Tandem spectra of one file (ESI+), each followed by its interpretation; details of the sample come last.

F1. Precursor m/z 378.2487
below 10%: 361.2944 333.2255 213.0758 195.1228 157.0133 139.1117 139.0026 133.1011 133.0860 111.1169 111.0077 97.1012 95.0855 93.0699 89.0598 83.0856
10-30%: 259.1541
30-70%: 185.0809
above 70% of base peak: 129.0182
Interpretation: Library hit: Tributyl citrate; C18H32O7; [M+NH4]+; CCCCOC(=O)CC(O)(CC(=O)OCCCC)C(=O)OCCCC. Compound class: Organic acids and derivatives / Carboxylic acids and derivatives. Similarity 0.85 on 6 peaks. Eluted at 10.6 min.
Assigned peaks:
  111.0077: C5H3O3+
  129.0182: C5H5O4+
  157.0133: C6H5O5+
  185.0809: C9H13O4+ (C9H23NO3 lost)
  259.1541: C13H23O5+ (C5H13NO2 lost)

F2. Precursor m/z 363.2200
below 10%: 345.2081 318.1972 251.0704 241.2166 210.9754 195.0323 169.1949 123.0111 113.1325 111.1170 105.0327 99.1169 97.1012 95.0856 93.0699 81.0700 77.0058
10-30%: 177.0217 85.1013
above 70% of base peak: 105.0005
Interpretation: Ion C18H35O5S+, likely [M+H]+ of C18H34O5S; structure open. Class: Carboxylic acids and derivatives. (p = 0.98). Eluted at 10.5 min.
Assigned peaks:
  85.1013: C6H13+
  105.0005: C3H5O2S+
  177.0217: C6H9O4S+ (C12H26O lost)
Structure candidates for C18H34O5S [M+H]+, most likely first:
  CCCCCCCCCCCCOC(=O)CCS(=O)CCC(=O)O (in silico): 0.12
  none of these: 0.88

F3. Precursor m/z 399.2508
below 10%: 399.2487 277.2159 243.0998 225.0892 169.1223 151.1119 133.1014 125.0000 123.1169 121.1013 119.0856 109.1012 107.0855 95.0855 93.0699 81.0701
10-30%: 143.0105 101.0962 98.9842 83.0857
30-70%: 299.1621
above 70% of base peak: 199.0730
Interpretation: Tentative: Tri(butoxyethyl)phosphate (C18H39O7P, [M+H]+), O(CCCC)CCOP(=O)(OCCOCCCC)OCCOCCCC, or a close isomer. Compound class: Organic phosphoric acids and derivatives. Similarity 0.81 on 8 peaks. Eluted at 10.5 min.
Assigned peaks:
  83.0857: C6H11+
  98.9842: H4O4P+
  101.0962: C6H13O+
  125.0000: C2H6O4P+
  143.0105: C2H8O5P+
  199.0730: C6H16O5P+
  225.0892: C8H18O5P+ (C10H22O2 lost)
  243.0998: C8H20O6P+ (C10H20O lost)
  299.1621: C12H28O6P+ (C6H12O lost)
  399.2487: C18H40O7P+ precursor

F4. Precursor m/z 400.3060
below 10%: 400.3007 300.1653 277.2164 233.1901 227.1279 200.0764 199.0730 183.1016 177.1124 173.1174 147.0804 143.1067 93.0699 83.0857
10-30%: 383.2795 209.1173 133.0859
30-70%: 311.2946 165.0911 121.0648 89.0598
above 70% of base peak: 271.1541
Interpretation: Ion formula C22H42NO5+; adduct and structure open. (p = 1.00). Eluted at 10.5 min.
Assigned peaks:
  93.0699: C7H9+
  121.0648: C8H9O+
  147.0804: C10H11O+
  165.0911: C10H13O2+
  209.1173: C12H17O3+ (C10H25NO2 lost)
  271.1541: C14H23O5+ (C8H19N lost)
  311.2946: C20H39O2+ (C2H3NO3 lost)
  383.2795: C22H39O5+ (NH3 lost)

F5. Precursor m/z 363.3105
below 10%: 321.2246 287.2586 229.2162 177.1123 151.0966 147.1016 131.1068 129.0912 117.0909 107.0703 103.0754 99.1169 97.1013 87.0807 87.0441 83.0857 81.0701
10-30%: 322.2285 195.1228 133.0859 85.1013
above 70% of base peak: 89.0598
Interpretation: Ion formula C20H43O5+; adduct and structure open. Class: Organooxygen compounds. (p = 1.00). Eluted at 10.9 min.
Assigned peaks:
  83.0857: C6H11+
  85.1013: C6H13+
  87.0441: C4H7O2+
  107.0703: C4H11O3+
  117.0909: C6H13O2+
  131.1068: C7H15O2+
  195.1228: C8H19O5+ (C12H24 lost)
  229.2162: C14H29O2+ (C6H14O3 lost)

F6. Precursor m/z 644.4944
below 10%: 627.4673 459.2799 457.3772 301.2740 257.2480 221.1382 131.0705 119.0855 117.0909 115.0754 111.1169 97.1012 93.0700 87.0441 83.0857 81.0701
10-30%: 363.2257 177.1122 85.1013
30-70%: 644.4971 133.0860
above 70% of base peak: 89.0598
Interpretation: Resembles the [M+NH4]+ spectrum of Polidocanol (CCCCCCCCCCCCOCCOCCOCCOCCOCCOCCOCCOCCOCCO, m/z 600.4681); the precursor differs by +C2H4O. Ion C32H70NO11+, neutral C32H66O11. The formula is firmer than the structure. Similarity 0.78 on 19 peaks. Eluted at 10.9 min.
Assigned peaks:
  83.0857: C6H11+
  85.1013: C6H13+
  87.0441: C4H7O2+
  89.0598: C4H9O2+
  97.1012: C7H13+
  111.1169: C8H15+
  117.0909: C6H13O2+
  131.0705: C6H11O3+
  133.0860: C6H13O3+
  177.1122: C8H17O4+
  221.1382: C10H21O5+
  257.2480: C16H33O2+
  301.2740: C18H37O3+
  459.2799: C20H43O11+ (C12H27N lost)
  627.4673: C32H67O11+ (NH3 lost)
  644.4971: C32H70NO11+ precursor

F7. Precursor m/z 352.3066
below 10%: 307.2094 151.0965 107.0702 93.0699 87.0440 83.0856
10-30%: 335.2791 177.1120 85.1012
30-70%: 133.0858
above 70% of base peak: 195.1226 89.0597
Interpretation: Ion C18H42NO5+, likely [M+NH4]+ of C18H38O5; structure open. Class: Organooxygen compounds. (p = 0.98). Eluted at 10.4 min.
Assigned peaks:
  85.1012: C6H13+
  107.0702: C4H11O3+
  151.0965: C6H15O4+
  195.1226: C8H19O5+ (C10H23N lost)
  335.2791: C18H39O5+ (NH3 lost)
Structure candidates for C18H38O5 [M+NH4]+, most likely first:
  2-[2-[2-(2-decoxyethoxy)ethoxy]ethoxy]ethanol, CCCCCCCCCCOCCOCCOCCOCCO: 0.37
  2-[2-[2-[2-(8-methylnonoxy)ethoxy]ethoxy]ethoxy]ethanol, CC(C)CCCCCCCOCCOCCOCCOCCO: 0.05
  none of these: 0.58

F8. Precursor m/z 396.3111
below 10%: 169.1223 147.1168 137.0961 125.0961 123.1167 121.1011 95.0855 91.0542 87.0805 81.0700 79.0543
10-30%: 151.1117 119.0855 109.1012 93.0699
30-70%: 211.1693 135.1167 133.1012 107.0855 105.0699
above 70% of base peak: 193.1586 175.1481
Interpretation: Ion formula C23H42NO4+; adduct and structure open. (p = 1.00). Eluted at 10.5 min.
Assigned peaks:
  81.0700: C6H9+
  87.0805: C5H11O+
  91.0542: C7H7+
  93.0699: C7H9+
  95.0855: C7H11+
  105.0699: C8H9+
  107.0855: C8H11+
  109.1012: C8H13+
  119.0855: C9H11+
  121.1011: C9H13+
  123.1167: C9H15+
  125.0961: C8H13O+
  133.1012: C10H13+
  135.1167: C10H15+
  151.1117: C10H15O+
  169.1223: C10H17O2+
  175.1481: C13H19+
  193.1586: C13H21O+
  211.1693: C13H23O2+ (C10H19NO2 lost)

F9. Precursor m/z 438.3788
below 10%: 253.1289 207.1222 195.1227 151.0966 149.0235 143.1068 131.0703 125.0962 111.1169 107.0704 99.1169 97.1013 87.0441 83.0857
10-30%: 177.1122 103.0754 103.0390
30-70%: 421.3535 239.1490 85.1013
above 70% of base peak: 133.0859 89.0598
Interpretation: Ion C23H52NO6+, likely [M+NH4]+ of C23H48O6; structure open. Class: Organooxygen compounds. (p = 0.97). Eluted at 10.9 min.
Assigned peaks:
  85.1013: C6H13+
  87.0441: C4H7O2+
  97.1013: C7H13+
  103.0390: C4H7O3+
  103.0754: C5H11O2+
  125.0962: C8H13O+
  151.0966: C6H15O4+
  195.1227: C8H19O5+
  239.1490: C10H23O6+ (C13H29N lost)
  421.3535: C23H49O6+ (NH3 lost)
Structure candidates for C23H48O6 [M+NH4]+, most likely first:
  2-[2-[2-[2-(2-tridecoxyethoxy)ethoxy]ethoxy]ethoxy]ethanol, CCCCCCCCCCCCCOCCOCCOCCOCCOCCO: 0.30
  none of these: 0.70

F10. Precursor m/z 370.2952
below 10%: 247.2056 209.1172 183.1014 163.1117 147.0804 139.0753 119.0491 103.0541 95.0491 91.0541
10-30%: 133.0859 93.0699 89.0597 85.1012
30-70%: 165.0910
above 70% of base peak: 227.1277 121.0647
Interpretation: Ion C21H40NO4+, likely [M+NH4]+ of C21H36O4; structure open. Class: Phenol ethers. (p = 0.99). Eluted at 10.8 min.
Assigned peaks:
  85.1012: C6H13+
  93.0699: C7H9+
  95.0491: C6H7O+
  121.0647: C8H9O+
  139.0753: C8H11O2+
  147.0804: C10H11O+
  165.0910: C10H13O2+
  227.1277: C12H19O4+ (C9H21N lost)
Structure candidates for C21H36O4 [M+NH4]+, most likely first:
  CCCCCCC(C)(C)c1ccc(OCCOCCOCCO)cc1: 0.29
  none of these: 0.71

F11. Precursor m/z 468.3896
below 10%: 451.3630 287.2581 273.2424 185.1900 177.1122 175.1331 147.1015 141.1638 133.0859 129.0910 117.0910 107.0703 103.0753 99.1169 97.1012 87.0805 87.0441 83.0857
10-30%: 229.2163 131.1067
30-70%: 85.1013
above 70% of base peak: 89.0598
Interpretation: Ion C24H54NO7+, likely [M+NH4]+ of C24H50O7; structure open. Class: Organooxygen compounds. (p = 0.99). Eluted at 10.8 min.
Assigned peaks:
  83.0857: C6H11+
  85.1013: C6H13+
  87.0441: C4H7O2+
  117.0910: C6H13O2+
  131.1067: C7H15O2+
  141.1638: C10H21+
  229.2163: C14H29O2+
  451.3630: C24H51O7+ (NH3 lost)

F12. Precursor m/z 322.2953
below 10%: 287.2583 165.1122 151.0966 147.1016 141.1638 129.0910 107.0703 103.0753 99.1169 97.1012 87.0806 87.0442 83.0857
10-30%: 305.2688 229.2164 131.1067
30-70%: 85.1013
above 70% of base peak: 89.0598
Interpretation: Ion C17H40NO4+, likely [M+NH4]+ of C17H36O4; structure open. Class: Organooxygen compounds. (p = 0.99). Eluted at 10.7 min.
Assigned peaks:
  83.0857: C6H11+
  85.1013: C6H13+
  87.0442: C4H7O2+
  131.1067: C7H15O2+ (C10H25NO2 lost)
  147.1016: C7H15O3+ (C10H25NO lost)
  229.2164: C14H29O2+ (C3H11NO2 lost)
  287.2583: C17H35O3+ (H2O + NH3 lost)
  305.2688: C17H37O4+ (NH3 lost)
Structure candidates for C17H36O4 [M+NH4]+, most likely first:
  CCCCCCCCCCOCCOCCOCC(C)O (in silico): 0.16
  none of these: 0.84

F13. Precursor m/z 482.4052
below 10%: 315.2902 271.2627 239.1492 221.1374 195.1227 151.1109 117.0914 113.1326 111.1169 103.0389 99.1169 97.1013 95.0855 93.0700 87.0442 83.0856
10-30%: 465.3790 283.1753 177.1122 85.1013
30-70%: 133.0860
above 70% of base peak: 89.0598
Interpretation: Ion C25H56NO7+, likely [M+NH4]+ of C25H52O7; structure open. Class: Organooxygen compounds. (p = 0.98). Eluted at 10.9 min.
Assigned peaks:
  85.1013: C6H13+
  87.0442: C4H7O2+
  93.0700: C7H9+
  111.1169: C8H15+
  283.1753: C12H27O7+ (C13H29N lost)
  465.3790: C25H53O7+ (NH3 lost)
Structure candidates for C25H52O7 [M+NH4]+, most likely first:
  CCCCCCCCCCCCCOCCOCCOCCOCCOCCOCCO: 0.30
  CC(C)CCCCCCCCCCOCCOCCOCCOCCOCCOCCO: 0.09
  none of these: 0.61

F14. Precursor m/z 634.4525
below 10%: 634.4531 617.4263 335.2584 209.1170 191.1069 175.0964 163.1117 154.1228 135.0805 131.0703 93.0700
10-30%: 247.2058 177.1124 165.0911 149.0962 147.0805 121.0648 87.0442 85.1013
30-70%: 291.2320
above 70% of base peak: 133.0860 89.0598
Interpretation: Putatively Nonoxynol-9 (C33H60O10, [M+NH4]+): CCCCCCCCCc1ccc(OCCOCCOCCOCCOCCOCCOCCOCCOCCO)cc1. Belongs to Phenol ethers. Eluted at 10.8 min.
Assigned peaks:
  85.1013: C6H13+ (*CCCCCC)
  87.0442: C4H7O2+
  89.0598: C4H9O2+ (*CCOCCO)
  93.0700: C7H9+
  121.0648: C8H9O+
  131.0703: C6H11O3+
  133.0860: C6H13O3+ (*CCOCCOCCO)
  135.0805: C9H11O+
  147.0805: C10H11O+
  149.0962: C10H13O+
  163.1117: C11H15O+
  165.0911: C10H13O2+
  175.0964: C8H15O4+
  177.1124: C8H17O4+ (*CCOCCOCCOCCO)
  191.1069: C12H15O2+
  209.1170: C12H17O3+
  247.2058: C17H27O+ (*CCOc1ccc(CCCCCCCCC)cc1)
  291.2320: C19H31O2+ (*CCOCCOc1ccc(CCCCCCCCC)cc1)
  335.2584: C21H35O3+ (*CCOCCOCCOc1ccc(CCCCCCCCC)cc1)
  617.4263: C33H61O10+ (NH3 lost)
  634.4531: C33H64NO10+ precursor

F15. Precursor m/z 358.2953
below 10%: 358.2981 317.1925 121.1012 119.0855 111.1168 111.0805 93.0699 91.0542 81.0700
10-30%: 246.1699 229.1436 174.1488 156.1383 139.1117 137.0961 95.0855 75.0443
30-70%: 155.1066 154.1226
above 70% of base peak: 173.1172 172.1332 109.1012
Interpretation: Ion formula C20H40NO4+; adduct and structure open. (p = 0.93). Eluted at 10.6 min.
Assigned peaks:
  75.0443: C3H7O2+
  81.0700: C6H9+
  93.0699: C7H9+
  95.0855: C7H11+
  109.1012: C8H13+
  119.0855: C9H11+
  121.1012: C9H13+
  137.0961: C9H13O+
  139.1117: C9H15O+
  154.1226: C9H16NO+
  155.1066: C9H15O2+
  156.1383: C9H18NO+
  172.1332: C9H18NO2+ (C11H22O2 lost)
  173.1172: C9H17O3+ (C11H23NO lost)
  174.1488: C9H20NO2+ (C11H20O2 lost)
  229.1436: C12H21O4+ (C8H19N lost)
  246.1699: C12H24NO4+ (C8H16 lost)
  358.2981: C20H40NO4+ precursor

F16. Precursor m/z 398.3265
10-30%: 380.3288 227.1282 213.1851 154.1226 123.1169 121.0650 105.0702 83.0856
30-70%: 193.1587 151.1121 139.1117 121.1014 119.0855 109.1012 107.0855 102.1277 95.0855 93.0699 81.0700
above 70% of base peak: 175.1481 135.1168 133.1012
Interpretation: Ion formula C23H44NO4+; adduct and structure open. (p = 1.00). Eluted at 10.8 min.
Assigned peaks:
  81.0700: C6H9+
  83.0856: C6H11+
  93.0699: C7H9+
  95.0855: C7H11+
  105.0702: C8H9+
  107.0855: C8H11+
  109.1012: C8H13+
  119.0855: C9H11+
  121.0650: C8H9O+
  121.1014: C9H13+
  123.1169: C9H15+
  133.1012: C10H13+
  135.1168: C10H15+
  139.1117: C9H15O+
  151.1121: C10H15O+
  154.1226: C9H16NO+
  175.1481: C13H19+
  193.1587: C13H21O+
  213.1851: C13H25O2+ (C10H19NO2 lost)
  227.1282: C12H19O4+ (C11H25N lost)

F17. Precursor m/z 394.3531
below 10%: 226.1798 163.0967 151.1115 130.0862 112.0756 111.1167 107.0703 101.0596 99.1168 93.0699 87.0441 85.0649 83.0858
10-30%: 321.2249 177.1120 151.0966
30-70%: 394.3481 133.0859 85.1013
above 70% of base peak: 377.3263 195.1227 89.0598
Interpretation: Ion C21H48NO5+, likely [M+NH4]+ of C21H44O5; structure open. Class: Organooxygen compounds. (p = 0.98). Eluted at 10.9 min.
Assigned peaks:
  85.0649: C5H9O+
  85.1013: C6H13+
  87.0441: C4H7O2+
  93.0699: C7H9+
  107.0703: C4H11O3+
  151.0966: C6H15O4+
  151.1115: C10H15O+
  195.1227: C8H19O5+ (C13H29N lost)
  377.3263: C21H45O5+ (NH3 lost)
  394.3481: C21H48NO5+ precursor
Structure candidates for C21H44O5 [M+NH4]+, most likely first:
  2-[2-[2-(2-tridecoxyethoxy)ethoxy]ethoxy]ethanol, CCCCCCCCCCCCCOCCOCCOCCOCCO: 0.39
  2-[2-[2-[2-(11-methyldodecoxy)ethoxy]ethoxy]ethoxy]ethanol, CC(C)CCCCCCCCCCOCCOCCOCCOCCO: 0.11
  CCCCCCCCCC(C)CCOCCOCCOCCOCCO (in silico): 0.03
  none of these: 0.47

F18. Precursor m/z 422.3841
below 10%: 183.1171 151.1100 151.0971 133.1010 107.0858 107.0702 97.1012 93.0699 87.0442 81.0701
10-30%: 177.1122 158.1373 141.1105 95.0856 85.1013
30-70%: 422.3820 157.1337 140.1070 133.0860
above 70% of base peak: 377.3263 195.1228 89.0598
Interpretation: Ion formula C23H52NO5+; adduct and structure open. (p = 1.00). Eluted at 10.9 min.
Assigned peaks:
  81.0701: C6H9+
  85.1013: C6H13+
  87.0442: C4H7O2+
  93.0699: C7H9+
  95.0856: C7H11+
  97.1012: C7H13+
  107.0702: C4H11O3+
  107.0858: C8H11+
  133.1010: C10H13+
  151.0971: C6H15O4+
  195.1228: C8H19O5+
  377.3263: C21H45O5+ (C2H7N lost)
  422.3820: C23H52NO5+ precursor

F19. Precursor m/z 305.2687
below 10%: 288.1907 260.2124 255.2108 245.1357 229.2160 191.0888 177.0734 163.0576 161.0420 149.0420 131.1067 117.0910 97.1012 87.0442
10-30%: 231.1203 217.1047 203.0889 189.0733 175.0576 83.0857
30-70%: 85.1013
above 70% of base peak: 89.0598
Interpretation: Ion C17H37O4+, likely [M+H]+ of C17H36O4; structure open. Class: Organooxygen compounds. (p = 0.97). Eluted at 10.7 min.
Assigned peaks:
  83.0857: C6H11+
  85.1013: C6H13+
  87.0442: C4H7O2+
  97.1012: C7H13+
  117.0910: C6H13O2+ (C11H24O2 lost)
  131.1067: C7H15O2+ (C10H22O2 lost)
  229.2160: C14H29O2+ (C3H8O2 lost)

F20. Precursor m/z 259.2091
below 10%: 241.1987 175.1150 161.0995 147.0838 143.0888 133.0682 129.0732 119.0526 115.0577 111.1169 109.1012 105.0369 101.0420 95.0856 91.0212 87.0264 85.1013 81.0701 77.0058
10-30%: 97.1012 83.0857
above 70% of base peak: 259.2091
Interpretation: Ion formula C15H31OS+; adduct and structure open. (p = 1.00). Eluted at 10.7 min.
Assigned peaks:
  77.0058: C2H5OS+ (C13H26 lost)
  81.0701: C6H9+ (C9H22OS lost)
  83.0857: C6H11+ (C9H20OS lost)
  85.1013: C6H13+ (C9H18OS lost)
  87.0264: C4H7S+ (C11H24O lost)
  91.0212: C3H7OS+ (C12H24 lost)
  95.0856: C7H11+ (C8H20OS lost)
  97.1012: C7H13+ (C8H18OS lost)
  101.0420: C5H9S+ (C10H22O lost)
  105.0369: C4H9OS+ (C11H22 lost)
  109.1012: C8H13+ (C7H18OS lost)
  111.1169: C8H15+ (C7H16OS lost)
  115.0577: C6H11S+ (C9H20O lost)
  119.0526: C5H11OS+ (C10H20 lost)
  129.0732: C7H13S+ (C8H18O lost)
  133.0682: C6H13OS+ (C9H18 lost)
  143.0888: C8H15S+ (C7H16O lost)
  147.0838: C7H15OS+ (C8H16 lost)
  161.0995: C8H17OS+ (C7H14 lost)
  175.1150: C9H19OS+ (C6H12 lost)
  241.1987: C15H29S+ (H2O lost)
  259.2091: C15H31OS+ precursor

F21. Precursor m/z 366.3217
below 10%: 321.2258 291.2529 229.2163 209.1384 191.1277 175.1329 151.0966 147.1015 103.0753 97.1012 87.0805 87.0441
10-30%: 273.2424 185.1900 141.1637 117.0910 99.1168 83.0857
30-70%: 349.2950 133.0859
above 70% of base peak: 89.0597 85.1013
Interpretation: Ion C19H44NO5+, likely [M+NH4]+ of C19H40O5; structure open. Class: Organooxygen compounds. (p = 0.99). Eluted at 10.7 min.
Assigned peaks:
  83.0857: C6H11+
  85.1013: C6H13+
  87.0441: C4H7O2+
  97.1012: C7H13+
  99.1168: C7H15+
  103.0753: C5H11O2+
  117.0910: C6H13O2+
  141.1637: C10H21+
  151.0966: C6H15O4+
  175.1329: C9H19O3+ (C10H25NO2 lost)
  185.1900: C12H25O+ (C7H19NO4 lost)
  191.1277: C9H19O4+ (C10H25NO lost)
  209.1384: C9H21O5+ (C10H23N lost)
  273.2424: C16H33O3+ (C3H11NO2 lost)
  349.2950: C19H41O5+ (NH3 lost)

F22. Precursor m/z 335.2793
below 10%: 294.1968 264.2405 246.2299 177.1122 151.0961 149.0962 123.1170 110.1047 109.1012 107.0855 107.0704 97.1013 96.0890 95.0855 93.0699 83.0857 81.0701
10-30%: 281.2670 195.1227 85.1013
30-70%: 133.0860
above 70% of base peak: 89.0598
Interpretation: Ion C18H39O5+, likely [M+H]+ of C18H38O5; structure open. Class: Organooxygen compounds. (p = 0.98). Eluted at 10.5 min.
Assigned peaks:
  81.0701: C6H9+
  83.0857: C6H11+
  85.1013: C6H13+
  95.0855: C7H11+
  97.1013: C7H13+
  107.0704: C4H11O3+
  109.1012: C8H13+
  151.0961: C6H15O4+ (C12H24O lost)
  195.1227: C8H19O5+ (C10H20 lost)
Structure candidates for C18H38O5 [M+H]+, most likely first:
  2-[2-[2-(2-decoxyethoxy)ethoxy]ethoxy]ethanol, CCCCCCCCCCOCCOCCOCCOCCO: 0.30
  2-[2-[2-[2-(3-methylnonoxy)ethoxy]ethoxy]ethoxy]ethanol, CCCCCCC(C)CCOCCOCCOCCOCCO: 0.07
  2-[2-[2-[2-(8-methylnonoxy)ethoxy]ethoxy]ethoxy]ethanol, CC(C)CCCCCCCOCCOCCOCCOCCO: 0.06
  2-[2-[2-[2-(7-methylnonoxy)ethoxy]ethoxy]ethoxy]ethanol, CCC(C)CCCCCCOCCOCCOCCOCCO: 0.03
  none of these: 0.54

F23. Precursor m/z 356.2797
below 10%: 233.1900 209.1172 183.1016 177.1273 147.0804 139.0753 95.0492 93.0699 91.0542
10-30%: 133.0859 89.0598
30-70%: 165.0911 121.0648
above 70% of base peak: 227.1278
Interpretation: Ion formula C20H38NO4+; adduct and structure open. Class: Benzene and substituted derivatives. (p = 1.00). Eluted at 10.5 min.
Assigned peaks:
  93.0699: C7H9+
  121.0648: C8H9O+
  139.0753: C8H11O2+
  165.0911: C10H13O2+ (C10H25NO2 lost)
  227.1278: C12H19O4+ (C8H19N lost)

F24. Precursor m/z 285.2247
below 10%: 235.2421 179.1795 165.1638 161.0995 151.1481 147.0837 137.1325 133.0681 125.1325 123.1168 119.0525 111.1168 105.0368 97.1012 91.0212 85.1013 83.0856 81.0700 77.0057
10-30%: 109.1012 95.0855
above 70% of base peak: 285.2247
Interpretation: Ion C17H33OS+, likely [M+H]+ of C17H32OS; structure open. (p = 0.91). Eluted at 10.8 min.
Assigned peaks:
  77.0057: C2H5OS+
  81.0700: C6H9+
  83.0856: C6H11+
  85.1013: C6H13+
  91.0212: C3H7OS+ (C14H26 lost)
  95.0855: C7H11+ (C10H22OS lost)
  97.1012: C7H13+ (C10H20OS lost)
  105.0368: C4H9OS+ (C13H24 lost)
  109.1012: C8H13+ (C9H20OS lost)
  111.1168: C8H15+ (C9H18OS lost)
  119.0525: C5H11OS+ (C12H22 lost)
  123.1168: C9H15+ (C8H18OS lost)
  125.1325: C9H17+ (C8H16OS lost)
  133.0681: C6H13OS+ (C11H20 lost)
  137.1325: C10H17+ (C7H16OS lost)
  147.0837: C7H15OS+ (C10H18 lost)
  151.1481: C11H19+ (C6H14OS lost)
  161.0995: C8H17OS+ (C9H16 lost)
  165.1638: C12H21+ (C5H12OS lost)
  179.1795: C13H23+ (C4H10OS lost)
  235.2421: C17H31+ (H2OS lost)
  285.2247: C17H33OS+ precursor

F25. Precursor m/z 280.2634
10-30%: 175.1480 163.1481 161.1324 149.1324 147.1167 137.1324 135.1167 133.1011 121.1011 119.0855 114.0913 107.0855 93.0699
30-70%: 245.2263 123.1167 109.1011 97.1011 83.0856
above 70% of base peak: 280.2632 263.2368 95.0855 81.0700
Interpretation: Ion formula C18H34NO+; adduct and structure open. Class: Fatty Acyls. (p = 0.99). Eluted at 11.0 min.
Assigned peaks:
  81.0700: C6H9+ (C12H25NO lost)
  83.0856: C6H11+ (C12H23NO lost)
  93.0699: C7H9+ (C11H25NO lost)
  95.0855: C7H11+ (C11H23NO lost)
  97.1011: C7H13+ (C11H21NO lost)
  107.0855: C8H11+ (C10H23NO lost)
  109.1011: C8H13+ (C10H21NO lost)
  114.0913: C6H12NO+ (C12H22 lost)
  119.0855: C9H11+ (C9H23NO lost)
  121.1011: C9H13+ (C9H21NO lost)
  123.1167: C9H15+ (C9H19NO lost)
  133.1011: C10H13+ (C8H21NO lost)
  135.1167: C10H15+ (C8H19NO lost)
  137.1324: C10H17+ (C8H17NO lost)
  147.1167: C11H15+ (C7H19NO lost)
  149.1324: C11H17+ (C7H17NO lost)
  163.1481: C12H19+ (C6H15NO lost)
  245.2263: C18H29+ (H2O + NH3 lost)
  263.2368: C18H31O+ (NH3 lost)
  280.2632: C18H34NO+ precursor

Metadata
Source given for the study: environmental samples
Acquired on: Q Exactive
Study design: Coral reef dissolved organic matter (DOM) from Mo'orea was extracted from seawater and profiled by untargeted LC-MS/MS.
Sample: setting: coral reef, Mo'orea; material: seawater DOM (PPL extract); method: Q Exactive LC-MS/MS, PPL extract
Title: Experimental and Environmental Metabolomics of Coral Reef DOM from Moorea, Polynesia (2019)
